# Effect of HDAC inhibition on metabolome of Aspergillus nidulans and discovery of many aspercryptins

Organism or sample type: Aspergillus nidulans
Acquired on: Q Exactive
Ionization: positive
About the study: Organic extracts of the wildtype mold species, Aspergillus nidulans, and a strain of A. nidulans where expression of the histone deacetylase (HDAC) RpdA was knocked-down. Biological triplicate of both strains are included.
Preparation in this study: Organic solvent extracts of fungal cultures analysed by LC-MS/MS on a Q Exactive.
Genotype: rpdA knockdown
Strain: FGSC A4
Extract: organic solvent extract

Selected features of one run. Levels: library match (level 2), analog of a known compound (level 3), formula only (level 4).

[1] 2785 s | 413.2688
data = {109.102: (301, "C8H13+"), 115.076: (366, "C6H11O2+"), 121.102: (280, "C9H13+"), 127.039: (585, "C6H7O3+"), 135.117: (521, "C10H15+"), 139.039: (1000, "C7H7O3+"), 153.055: (271, "C8H9O3+"), 153.128: (383, "C10H17O+"), 179.070: (266, "C10H11O3+"), 189.128: (221, "C13H17O+"), 193.086: (415, "C11H13O3+"), 205.086: (692, "C12H13O3+"), 217.086: (369, "C13H13O3+"), 219.102: (474, "C13H15O3+"), 245.118: (274, "C15H17O3+"), 273.149: (514, "C17H21O3+"), 321.006: 549, 413.269: (690, "precursor")}
Annotation: Composition C26H37O4+; not identified further. Estimated probability 0.96.

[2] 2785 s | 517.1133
data = {365.065: (99, "C20H13O7+"), 378.073: 22, 379.081: (59, "C21H15O7+"), 393.060: (1000, "C21H13O8+"), 394.068: (431, "C21H14O8+•"), 395.072: 29, 517.113: (529, "precursor")}
Annotation: Likely formula C28H20O10 ([M+H]+, ion C28H21O10+). Estimated probability 0.97.

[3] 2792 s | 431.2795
data = {109.101: (257, "C8H13+"), 121.101: (215, "C9H13+"), 127.039: (507, "C6H7O3+"), 127.112: (204, "C8H15O+"), 135.117: (451, "C10H15+"), 139.039: (1000, "C7H7O3+"), 153.055: (230, "C8H9O3+"), 153.127: (267, "C10H17O+"), 179.070: (234, "C10H11O3+"), 181.086: (190, "C10H13O3+"), 193.086: (300, "C11H13O3+"), 205.086: (552, "C12H13O3+"), 217.086: (285, "C13H13O3+"), 219.101: (460, "C13H15O3+"), 245.117: (279, "C15H17O3+"), 271.133: (208, "C17H19O3+"), 273.148: (416, "C17H21O3+"), 413.268: (609, "C26H37O4+")}
Annotation: Composition C26H39O5+; not identified further. Estimated probability 0.99.

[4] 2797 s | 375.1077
data = {95.050: 37, 97.029: (263, "C5H5O2+"), 123.044: (48, "C7H7O2+"), 124.052: (609, "C7H8O2+•"), 125.060: (519, "C7H9O2+"), 139.039: (84, "C7H7O3+"), 140.047: (288, "C7H8O3+•"), 151.039: (156, "C8H7O3+"), 243.065: (74, "C14H11O4+"), 259.060: (115, "C14H11O5+"), 260.068: (261, "C14H12O5+•"), 261.076: (44, "C14H13O5+"), 277.071: (48, "C14H13O6+"), 278.079: (1000, "C14H14O6+•"), 279.082: 31, 333.151: 83, 357.097: (46, "C19H17O7+"), 375.108: (765, "precursor")}
Annotation: Likely formula C19H18O8 ([M+H]+, ion C19H19O8+). Estimated probability 0.98.

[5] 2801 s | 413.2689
data = {100.113: 292, 109.102: (244, "C8H13+"), 115.076: (1000, "C6H11O2+"), 127.039: (366, "C6H7O3+"), 135.117: (357, "C10H15+"), 139.039: (821, "C7H7O3+"), 193.086: (260, "C11H13O3+"), 202.217: 265, 205.086: (423, "C12H13O3+"), 217.086: (249, "C13H13O3+"), 219.102: (361, "C13H15O3+"), 273.148: (313, "C17H21O3+"), 281.102: 618, 302.995: 322, 321.006: 603, 349.000: 263, 349.164: 252, 413.268: (717, "precursor")}
Annotation: Composition C26H37O4+; not identified further. Estimated probability 0.94.

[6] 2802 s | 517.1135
data = {365.065: (110, "C20H13O7+"), 378.073: 23, 379.081: (74, "C21H15O7+"), 393.060: (1000, "C21H13O8+"), 394.068: (439, "C21H14O8+•"), 395.073: 27, 517.113: (593, "precursor")}
Annotation: Likely formula C28H20O10 ([M+H]+, ion C28H21O10+). Estimated probability 0.97.

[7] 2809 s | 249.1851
data = {118.078: (168, "C9H10+•"), 133.101: 35, 150.068: (133, "C9H10O2+•"), 160.125: (105, "C12H16+•"), 161.096: (1000, "C11H13O+"), 162.099: 23, 176.120: (193, "C12H16O+•"), 249.185: (108, "precursor")}
Annotation: Composition C16H25O2+; not identified further. Estimated probability 0.98.

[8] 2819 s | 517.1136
data = {365.066: (90, "C20H13O7+"), 379.081: (67, "C21H15O7+"), 393.060: (1000, "C21H13O8+"), 394.068: (421, "C21H14O8+•"), 395.073: 27, 517.113: (643, "precursor")}
Annotation: Likely formula C28H20O10 ([M+H]+, ion C28H21O10+). Estimated probability 0.97.

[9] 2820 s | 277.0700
data = {67.055: 27, 81.071: 34, 121.101: 32, 123.044: (54, "C7H7O2+"), 123.117: 53, 124.052: 88, 125.060: (55, "C7H9O2+"), 133.050: 34, 149.133: 29, 157.050: (1000, "C7H9O4+"), 193.122: 25, 203.091: 40, 207.138: 53, 217.195: 56, 241.195: 40, 259.060: (106, "C14H11O5+"), 259.206: 50, 277.071: (68, "precursor")}
Annotation: Level 4: C14H12O6 | [M+H]+.

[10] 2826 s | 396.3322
data = {57.071: (75, "C4H9+"), 71.086: (177, "C5H11+"), 83.086: 40, 85.102: (222, "C6H13+"), 89.060: (1000, "C4H9O2+"), 100.113: 34, 107.071: (40, "C4H11O3+"), 115.076: 34, 133.086: (927, "C6H13O3+"), 139.039: 88, 141.164: 40, 151.097: (72, "C6H15O4+"), 177.112: (198, "C8H17O4+"), 195.123: (68, "C8H19O5+"), 229.216: 70, 239.149: (580, "C10H23O6+"), 355.014: 36, 379.305: (230, "C20H43O6+")}
Annotation: Likely formula C20H42O6 ([M+NH4]+, ion C20H46NO6+). Estimated probability 0.97.
Candidates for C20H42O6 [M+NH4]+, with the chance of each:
2-[2-[2-[2-(2-decoxyethoxy)ethoxy]ethoxy]ethoxy]ethanol, CCCCCCCCCCOCCOCCOCCOCCOCCO 0.52
CCCCC(C)CCCCOCCOCCOCCOCCOCCO 0.06
CCCCCCC(C)CCOCCOCCOCCOCCOCCO 0.05
CC(C)CCCCCCCOCCOCCOCCOCCOCCO 0.04
CCCCCC(C)CCCOCCOCCOCCOCCOCCO 0.04
none of these 0.29

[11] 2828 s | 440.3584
data = {57.071: (61, "C4H9+"), 71.086: (163, "C5H11+"), 73.066: (42, "C4H9O+"), 85.102: (203, "C6H13+"), 89.060: (1000, "C4H9O2+"), 117.091: (42, "C6H13O2+"), 133.086: (743, "C6H13O3+"), 141.164: (58, "C10H21+"), 165.055: 61, 177.112: (266, "C8H17O4+"), 185.190: 39, 195.123: (47, "C8H19O5+"), 229.216: (111, "C14H29O2+"), 239.149: (40, "C10H23O6+"), 273.242: 44, 277.071: 50, 283.175: (265, "C12H27O7+"), 423.332: (150, "C22H47O7+")}
Annotation: Likely formula C22H46O7 ([M+NH4]+, ion C22H50NO7+). Likely class: Organooxygen compounds. Estimated probability 0.98.
Candidates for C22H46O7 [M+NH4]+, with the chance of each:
CCCCCCCCCCOCCOCCOCCOCCOCCOCCO 0.45
CC(C)CCCCCCCOCCOCCOCCOCCOCCOCCO 0.06
none of these 0.49

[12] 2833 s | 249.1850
data = {118.078: (158, "C9H10+•"), 133.101: 38, 150.068: (120, "C9H10O2+•"), 160.125: 98, 161.096: (1000, "C11H13O+"), 162.099: 25, 176.120: (198, "C12H16O+•"), 249.185: (124, "precursor")}
Annotation: Composition C16H25O2+; not identified further. Estimated probability 0.98.

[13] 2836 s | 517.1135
data = {365.066: (101, "C20H13O7+"), 378.074: 23, 379.081: (56, "C21H15O7+"), 393.060: (1000, "C21H13O8+"), 394.068: (434, "C21H14O8+•"), 395.074: 32, 517.113: (642, "precursor")}
Annotation: Likely formula C28H20O10 ([M+H]+, ion C28H21O10+). Estimated probability 0.97.

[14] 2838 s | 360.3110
data = {60.045: (324, "C2H6NO+"), 95.086: (33, "C7H11+"), 102.055: (155, "C4H8NO2+"), 121.101: (38, "C9H13+"), 135.117: (28, "C10H15+"), 163.075: 168, 252.269: (37, "C17H34N+"), 264.269: (428, "C18H34N+"), 265.253: (244, "C18H33O+"), 282.279: (847, "C18H36NO+"), 283.283: 31, 294.279: (37, "C19H36NO+"), 300.290: (172, "C18H38NO2+"), 306.279: (85, "C20H36NO+"), 319.225: 32, 324.290: (303, "C20H38NO2+"), 342.300: (1000, "C20H40NO3+"), 343.304: 67}
Annotation: [M+H]+ of Cer 20:0;O3, C20H41NO4; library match, given at the level the spectrum supports.

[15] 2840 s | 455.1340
data = {151.075: (1000, "C9H11O2+"), 152.079: 24, 178.062: 35, 179.070: (678, "C10H11O3+"), 256.109: 22, 259.060: 29, 277.071: (126, "C14H13O6+"), 315.086: 20, 437.123: (48, "C24H21O8+")}
Annotation: Composition C24H23O9+; not identified further. Estimated probability 0.99.

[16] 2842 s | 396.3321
data = {57.071: (83, "C4H9+"), 71.086: (159, "C5H11+"), 73.065: 30, 83.086: 36, 85.102: (226, "C6H13+"), 89.060: (1000, "C4H9O2+"), 99.117: 35, 100.113: 68, 133.086: (799, "C6H13O3+"), 141.164: (50, "C10H21+"), 151.097: (83, "C6H15O4+"), 177.112: (179, "C8H17O4+"), 185.190: 37, 195.123: (60, "C8H19O5+"), 229.216: 73, 239.149: (471, "C10H23O6+"), 273.242: 28, 379.305: (235, "C20H43O6+")}
Annotation: Likely formula C20H42O6 ([M+NH4]+, ion C20H46NO6+). Estimated probability 0.99.
Candidates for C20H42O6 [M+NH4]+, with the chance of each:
2-[2-[2-[2-(2-decoxyethoxy)ethoxy]ethoxy]ethoxy]ethanol, CCCCCCCCCCOCCOCCOCCOCCOCCO 0.52
CCCCC(C)CCCCOCCOCCOCCOCCOCCO 0.06
CCCCCCC(C)CCOCCOCCOCCOCCOCCO 0.05
CC(C)CCCCCCCOCCOCCOCCOCCOCCO 0.04
CCCCCC(C)CCCOCCOCCOCCOCCOCCO 0.04
none of these 0.29

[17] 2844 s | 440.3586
data = {57.071: (68, "C4H9+"), 71.086: (166, "C5H11+"), 85.102: (223, "C6H13+"), 87.045: (48, "C4H7O2+"), 89.060: (1000, "C4H9O2+"), 99.117: 37, 133.086: (794, "C6H13O3+"), 141.164: (52, "C10H21+"), 165.055: 154, 177.112: (254, "C8H17O4+"), 195.123: (58, "C8H19O5+"), 229.216: (90, "C14H29O2+"), 239.149: (43, "C10H23O6+"), 259.060: 60, 273.242: 38, 277.071: 152, 283.175: (321, "C12H27O7+"), 423.332: (136, "C22H47O7+")}
Annotation: Likely formula C22H46O7 ([M+NH4]+, ion C22H50NO7+). Estimated probability 0.97.
Candidates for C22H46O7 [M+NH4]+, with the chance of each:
CCCCCCCCCCOCCOCCOCCOCCOCCOCCO 0.53
CC(C)CCCCCCCOCCOCCOCCOCCOCCOCCO 0.06
none of these 0.41

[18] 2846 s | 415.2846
data = {95.086: (76, "C7H11+"), 109.101: (127, "C8H13+"), 121.101: (70, "C9H13+"), 123.117: (86, "C9H15+"), 127.039: (75, "C6H7O3+"), 135.117: (128, "C10H15+"), 137.133: (69, "C10H17+"), 139.039: (1000, "C7H7O3+"), 149.132: (101, "C11H17+"), 153.127: (72, "C10H17O+"), 181.086: (73, "C10H13O3+"), 195.101: (69, "C11H15O3+"), 203.180: (78, "C15H23+"), 207.102: (126, "C12H15O3+"), 259.242: (98, "C19H31+"), 277.070: 88, 397.274: (94, "C26H37O3+"), 415.285: (76, "precursor")}
Annotation: Composition C26H39O4+; not identified further. Estimated probability 1.00.

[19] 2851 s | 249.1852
data = {118.078: (169, "C9H10+•"), 133.101: (54, "C10H13+"), 150.068: (133, "C9H10O2+•"), 160.125: (114, "C12H16+•"), 161.096: (1000, "C11H13O+"), 162.099: 27, 176.120: (206, "C12H16O+•"), 189.164: (91, "C14H21+"), 193.122: 29, 249.185: (201, "precursor")}
Annotation: Tentative composition C16H25O2+. Estimated probability 0.86.

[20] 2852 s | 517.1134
data = {259.060: 26, 365.066: (100, "C20H13O7+"), 378.073: 28, 379.081: (71, "C21H15O7+"), 393.060: (1000, "C21H13O8+"), 394.068: (439, "C21H14O8+•"), 395.073: 23, 499.102: 23, 517.113: (697, "precursor")}
Annotation: Likely formula C28H20O10 ([M+H]+, ion C28H21O10+). Estimated probability 0.97.

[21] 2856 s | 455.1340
data = {124.052: 26, 125.060: 32, 151.075: (1000, "C9H11O2+"), 152.079: 32, 178.062: 79, 179.070: (739, "C10H11O3+"), 180.074: 26, 256.109: 28, 259.060: (76, "C14H11O5+"), 277.071: (332, "C14H13O6+"), 287.091: 28, 315.086: (52, "C17H15O6+"), 316.094: 43, 437.123: (44, "C24H21O8+")}
Annotation: Composition C24H23O9+; not identified further. Estimated probability 0.99.

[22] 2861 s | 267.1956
data = {81.070: (128, "C6H9+"), 83.086: (145, "C6H11+"), 95.086: (214, "C7H11+"), 98.985: 494, 109.102: (224, "C8H13+"), 115.039: (116, "C5H7O3+"), 119.086: (229, "C9H11+"), 123.117: (104, "C9H15+"), 129.055: (266, "C6H9O3+"), 133.101: (184, "C10H13+"), 155.070: (332, "C8H11O3+"), 179.107: (140, "C11H15O2+"), 189.164: (1000, "C14H21+"), 203.180: (120, "C15H23+"), 207.174: (228, "C14H23O+"), 231.174: (145, "C16H23O+"), 249.185: (597, "C16H25O2+"), 267.196: (255, "precursor")}
Annotation: Composition C16H27O3+; not identified further. Estimated probability 1.00.

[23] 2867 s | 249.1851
data = {95.086: (45, "C7H11+"), 105.070: (54, "C8H9+"), 109.102: (52, "C8H13+"), 118.078: (170, "C9H10+•"), 119.086: (171, "C9H11+"), 133.101: (193, "C10H13+"), 147.117: (49, "C11H15+"), 150.068: 75, 160.125: 95, 161.096: (890, "C11H13O+"), 176.120: (177, "C12H16O+•"), 179.107: (163, "C11H15O2+"), 187.148: (59, "C14H19+"), 189.164: (1000, "C14H21+"), 193.122: (73, "C12H17O2+"), 203.179: (82, "C15H23+"), 231.174: (153, "C16H23O+"), 249.185: (756, "precursor")}
Annotation: Composition C16H25O2+; not identified further. Estimated probability 1.00.

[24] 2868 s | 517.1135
data = {101.071: 21, 365.066: (93, "C20H13O7+"), 378.073: 25, 379.082: (68, "C21H15O7+"), 393.061: (1000, "C21H13O8+"), 394.068: (417, "C21H14O8+•"), 395.074: 31, 517.113: (712, "precursor")}
Annotation: Likely formula C28H20O10 ([M+H]+, ion C28H21O10+). Estimated probability 0.97.

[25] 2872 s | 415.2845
data = {81.070: (54, "C6H9+"), 95.086: (80, "C7H11+"), 107.086: (57, "C8H11+"), 109.101: (112, "C8H13+"), 123.117: (74, "C9H15+"), 127.039: (80, "C6H7O3+"), 135.117: (120, "C10H15+"), 137.133: (62, "C10H17+"), 139.039: (1000, "C7H7O3+"), 149.133: (77, "C11H17+"), 153.127: (64, "C10H17O+"), 163.148: (53, "C12H19+"), 177.164: (65, "C13H21+"), 181.086: (61, "C10H13O3+"), 195.102: (60, "C11H15O3+"), 203.180: (80, "C15H23+"), 207.102: (100, "C12H15O3+"), 259.242: (52, "C19H31+")}
Annotation: Composition C26H39O4+; not identified further. Estimated probability 1.00.

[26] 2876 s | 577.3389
data = {72.082: (249, "C4H10N+"), 120.081: (171, "C8H10N+"), 136.076: (222, "C8H10NO+"), 171.149: (105, "C9H19N2O+"), 199.144: (149, "C10H19N2O2+"), 204.138: (678, "C13H18NO+"), 219.149: (335, "C13H19N2O+"), 247.144: (1000, "C14H19N2O2+"), 299.110: 158, 301.191: (71, "C18H25N2O2+"), 303.207: (313, "C18H27N2O2+"), 311.139: (76, "C18H19N2O3+"), 321.242: (66, "C20H33O3+"), 331.202: (259, "C19H27N2O3+"), 346.213: (119, "C19H28N3O3+"), 351.207: (733, "C22H27N2O2+"), 379.202: (544, "C23H27N2O3+"), 478.271: (56, "C28H36N3O4+")}
Annotation: Likely formula C33H44N4O5 ([M+H]+, ion C33H45N4O5+). Likely class: Carboxylic acids and derivatives. Estimated probability 0.99.
Candidates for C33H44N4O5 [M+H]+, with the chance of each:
CC(C)=CCOc1ccc(CC2NC(=O)C(C(C)C)NC(=O)C(C(C)C)NC(=O)C(Cc3ccccc3)NC2=O)cc1 (in silico) 0.10
CC(C)=CCOc1ccc(CC2NC(=O)C(Cc3ccccc3)NC(=O)C(C(C)C)NC(=O)C(C(C)C)NC2=O)cc1 (in silico) 0.04
none of these 0.86

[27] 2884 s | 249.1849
data = {105.070: 28, 109.102: 28, 118.078: (166, "C9H10+•"), 119.086: (87, "C9H11+"), 133.101: (109, "C10H13+"), 150.068: (125, "C9H10O2+•"), 160.125: (102, "C12H16+•"), 161.096: (1000, "C11H13O+"), 162.100: 34, 165.091: 26, 176.120: (192, "C12H16O+•"), 179.107: (71, "C11H15O2+"), 187.148: 30, 189.164: (477, "C14H21+"), 193.122: 40, 203.180: 40, 231.174: (68, "C16H23O+"), 249.185: (399, "precursor")}
Annotation: Tentative composition C16H25O2+. Estimated probability 0.86.

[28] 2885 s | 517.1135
data = {89.060: 20, 101.071: 21, 365.065: (90, "C20H13O7+"), 378.072: 24, 379.081: (77, "C21H15O7+"), 393.060: (1000, "C21H13O8+"), 394.068: (422, "C21H14O8+•"), 395.074: 37, 499.101: 23, 517.113: (695, "precursor")}
Annotation: Likely formula C28H20O10 ([M+H]+, ion C28H21O10+). Estimated probability 0.97.

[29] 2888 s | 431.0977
data = {88.076: 54, 98.985: 77, 124.052: (429, "C7H8O2+•"), 125.060: (1000, "C7H9O2+"), 127.039: 40, 139.039: (103, "C7H7O3+"), 205.086: 33, 221.045: (40, "C11H9O5+"), 231.029: (54, "C12H7O5+"), 233.044: 35, 249.039: (41, "C12H9O6+"), 259.024: 37, 261.039: (54, "C13H9O6+"), 279.050: (50, "C13H11O7+"), 307.045: (45, "C14H11O8+"), 325.071: 35, 413.269: 36, 431.097: (504, "precursor")}
Annotation: Tentative composition C21H19O10+. Estimated probability 0.82.
